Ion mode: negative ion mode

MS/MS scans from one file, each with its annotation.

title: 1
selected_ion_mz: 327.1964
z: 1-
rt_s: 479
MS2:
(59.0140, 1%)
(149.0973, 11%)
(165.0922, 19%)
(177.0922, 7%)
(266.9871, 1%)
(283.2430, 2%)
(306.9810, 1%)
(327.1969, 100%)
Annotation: Ion formula C21H27O3-; adduct and structure open.
Assigned peaks: 149.0973 C10H13O- | 165.0922 C10H13O2- | 177.0922 C11H13O2- | 327.1969 C21H27O3- precursor

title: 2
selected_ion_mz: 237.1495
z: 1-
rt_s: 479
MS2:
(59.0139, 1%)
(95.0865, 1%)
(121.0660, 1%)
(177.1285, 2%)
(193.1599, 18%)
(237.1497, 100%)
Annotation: Ion formula C14H21O3-; adduct and structure open.
Assigned peaks: 59.0139 C2H3O2- | 121.0660 C8H9O- | 177.1285 C12H17O- loss of C2H4O2 | 193.1599 C13H21O- loss of CO2 | 237.1497 C14H21O3- precursor

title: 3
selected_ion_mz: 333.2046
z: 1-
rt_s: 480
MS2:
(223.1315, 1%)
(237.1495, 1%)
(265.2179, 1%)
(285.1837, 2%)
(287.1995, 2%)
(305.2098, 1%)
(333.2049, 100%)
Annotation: Ion formula C18H30NaO4-; adduct and structure open. Likely class: Fatty Acyls. This ion alone may not settle the call.
Assigned peaks: 223.1315 C11H20NaO3- | 237.1495 C14H21O3- loss of C4H9NaO | 265.2179 C17H29O2- loss of CHNaO2 | 285.1837 C17H26NaO2- loss of CH4O2 | 287.1995 C17H28NaO2- loss of CH2O2 | 305.2098 C17H30NaO3- loss of CO | 333.2049 C18H30NaO4- precursor
